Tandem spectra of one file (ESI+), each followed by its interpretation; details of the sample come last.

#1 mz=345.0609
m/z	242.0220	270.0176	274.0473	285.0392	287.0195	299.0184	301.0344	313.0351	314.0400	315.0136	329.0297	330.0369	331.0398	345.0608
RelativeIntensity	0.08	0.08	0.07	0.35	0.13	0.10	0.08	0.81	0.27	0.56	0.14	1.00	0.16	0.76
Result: The ion is C17H13O8+. Class: Tannins. Confidence 1.00. Eluted at 260 s.
Fragment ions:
  345.0608 precursor
  330.0369 C16H10O8+•
  329.0297 C16H9O8+
  313.0351 C16H9O7+
  301.0344 C15H9O7+
  285.0392 C15H9O6+

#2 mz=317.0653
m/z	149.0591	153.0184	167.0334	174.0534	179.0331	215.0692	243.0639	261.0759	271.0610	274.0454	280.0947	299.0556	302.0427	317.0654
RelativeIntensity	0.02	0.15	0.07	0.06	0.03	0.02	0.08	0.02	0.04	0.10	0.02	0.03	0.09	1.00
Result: The ion is C16H13O7+. Class: Flavonoids. Confidence 1.00. Eluted at 269 s.
Fragment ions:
  317.0654 precursor
  302.0427 C15H10O7+•
  299.0556 C16H11O6+
  271.0610 C15H11O5+
  261.0759 C14H13O5+
  215.0692 C13H11O3+
  179.0331 C9H7O4+
  167.0334 C8H7O4+
  153.0184 C7H5O4+
  149.0591 C9H9O2+

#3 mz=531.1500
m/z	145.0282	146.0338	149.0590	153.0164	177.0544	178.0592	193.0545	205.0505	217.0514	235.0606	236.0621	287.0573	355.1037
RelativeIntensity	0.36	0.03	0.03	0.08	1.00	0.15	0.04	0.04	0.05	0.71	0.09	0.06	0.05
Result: The ion is C26H27O12+. Confidence 0.99. Eluted at 274 s.
Fragment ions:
  355.1037 C16H19O9+
  235.0606 C12H11O5+
  177.0544 C10H9O3+
  145.0282 C9H5O2+

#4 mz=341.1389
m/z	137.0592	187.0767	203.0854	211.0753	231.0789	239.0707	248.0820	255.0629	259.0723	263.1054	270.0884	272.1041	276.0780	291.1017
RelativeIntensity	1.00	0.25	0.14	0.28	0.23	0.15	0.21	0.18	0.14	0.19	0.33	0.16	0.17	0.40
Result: The ion is C20H21O5+. Confidence 1.00. Eluted at 280 s.
Fragment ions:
  291.1017 C19H15O3+
  276.0780 C18H12O3+•
  272.1041 C16H16O4+•
  270.0884 C16H14O4+•
  263.1054 C18H15O2+
  248.0820 C17H12O2+•
  239.0707 C15H11O3+
  211.0753 C14H11O2+
  203.0854 C16H11+
  137.0592 C8H9O2+

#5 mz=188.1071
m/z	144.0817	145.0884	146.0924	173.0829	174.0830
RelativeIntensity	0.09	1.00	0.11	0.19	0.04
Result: Ion C12H14NO+, likely [M+H]+ of C12H13NO; structure open. Confidence 0.96. Eluted at 272 s.
Fragment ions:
  173.0829 C11H11NO+•
  145.0884 C10H11N+•

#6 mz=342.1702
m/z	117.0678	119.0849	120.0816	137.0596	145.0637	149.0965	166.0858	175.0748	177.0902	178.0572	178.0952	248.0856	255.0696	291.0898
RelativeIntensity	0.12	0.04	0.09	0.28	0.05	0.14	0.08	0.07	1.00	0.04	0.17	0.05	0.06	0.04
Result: The ion is C20H24NO4+. Confidence 0.99. Eluted at 279 s.
Fragment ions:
  177.0902 C11H13O2+
  175.0748 C11H11O2+
  166.0858 C9H12NO2+
  149.0965 C10H13O+
  145.0637 C10H9O+
  137.0596 C8H9O2+
  120.0816 C8H10N+
  119.0849 C9H11+

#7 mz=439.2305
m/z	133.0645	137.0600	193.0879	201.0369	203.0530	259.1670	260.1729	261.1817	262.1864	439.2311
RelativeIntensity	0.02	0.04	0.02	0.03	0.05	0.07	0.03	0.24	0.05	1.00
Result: Ion C21H36NaO8+, likely [M+Na]+ of C21H36O8; structure open. Confidence 0.96. Eluted at 259 s.
Fragment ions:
  439.2311 precursor
  261.1817 C15H26NaO2+
  259.1670 C15H24NaO2+
  203.0530 C6H12NaO6+
  201.0369 C6H10NaO6+
  137.0600 C8H9O2+
  133.0645 C9H9O+

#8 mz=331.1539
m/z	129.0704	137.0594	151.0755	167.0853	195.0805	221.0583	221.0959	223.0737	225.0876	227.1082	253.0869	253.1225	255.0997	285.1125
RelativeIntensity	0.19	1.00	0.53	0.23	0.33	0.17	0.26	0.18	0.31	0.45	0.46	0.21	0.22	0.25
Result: Ion C19H23O5+, likely [M+H]+ of C19H22O5; structure open. Confidence 0.97. Eluted at 262 s.
Fragment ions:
  285.1125 C17H17O4+
  253.1225 C17H17O2+
  221.0959 C16H13O+
  195.0805 C14H11O+
  167.0853 C13H11+
  151.0755 C9H11O2+
  137.0594 C8H9O2+
  129.0704 C10H9+

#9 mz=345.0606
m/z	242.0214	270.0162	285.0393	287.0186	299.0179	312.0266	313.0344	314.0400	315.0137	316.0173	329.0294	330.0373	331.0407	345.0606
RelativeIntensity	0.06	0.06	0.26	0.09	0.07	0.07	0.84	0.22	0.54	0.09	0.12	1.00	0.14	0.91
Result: The ion is C17H13O8+. Confidence 1.00. Eluted at 314 s.
Fragment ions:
  345.0606 precursor
  330.0373 C16H10O8+•
  329.0294 C16H9O8+
  313.0344 C16H9O7+
  285.0393 C15H9O6+

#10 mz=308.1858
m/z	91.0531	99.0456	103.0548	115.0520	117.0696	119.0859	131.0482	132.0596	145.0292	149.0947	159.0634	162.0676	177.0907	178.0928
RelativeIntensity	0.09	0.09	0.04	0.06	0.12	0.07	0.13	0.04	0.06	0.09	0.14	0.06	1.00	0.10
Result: The ion is C17H26NO4+. Confidence 0.97. Eluted at 258 s.
Fragment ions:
  177.0907 C11H13O2+
  145.0292 C9H5O2+
  131.0482 C9H7O+
  119.0859 C9H11+
  117.0696 C9H9+
  103.0548 C8H7+

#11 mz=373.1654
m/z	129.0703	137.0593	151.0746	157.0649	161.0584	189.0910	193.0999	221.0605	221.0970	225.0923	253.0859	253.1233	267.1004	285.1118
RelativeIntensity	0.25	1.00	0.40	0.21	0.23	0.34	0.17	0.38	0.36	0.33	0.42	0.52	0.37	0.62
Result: Ion C21H25O6+, likely [M+H]+ of C21H24O6; structure open. Confidence 0.91. Eluted at 317 s.
Fragment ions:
  285.1118 C17H17O4+
  267.1004 C17H15O3+
  253.0859 C16H13O3+
  189.0910 C12H13O2+
  157.0649 C11H9O+
  151.0746 C9H11O2+
  137.0593 C8H9O2+
  129.0703 C10H9+

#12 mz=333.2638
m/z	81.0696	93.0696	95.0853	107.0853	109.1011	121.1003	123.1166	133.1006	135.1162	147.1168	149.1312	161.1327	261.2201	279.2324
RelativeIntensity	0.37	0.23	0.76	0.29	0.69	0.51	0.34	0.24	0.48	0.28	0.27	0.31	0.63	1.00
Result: Ion C18H37O5+, likely [M+H]+ of C18H36O5; structure open. Confidence 0.96. Eluted at 307 s.
Fragment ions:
  279.2324 C18H31O2+
  261.2201 C18H29O+
  161.1327 C12H17+
  147.1168 C11H15+
  135.1162 C10H15+
  133.1006 C10H13+
  123.1166 C9H15+
  121.1003 C9H13+
  109.1011 C8H13+
  107.0853 C8H11+
  95.0853 C7H11+
  93.0696 C7H9+
  81.0696 C6H9+

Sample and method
Source given for the study: food metagenome
Acquired on: maXis
Run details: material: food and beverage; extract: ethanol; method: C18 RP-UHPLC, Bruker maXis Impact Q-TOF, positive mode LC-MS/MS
Data set: Global Foodomics dataset 3500
Tags: food
Accession: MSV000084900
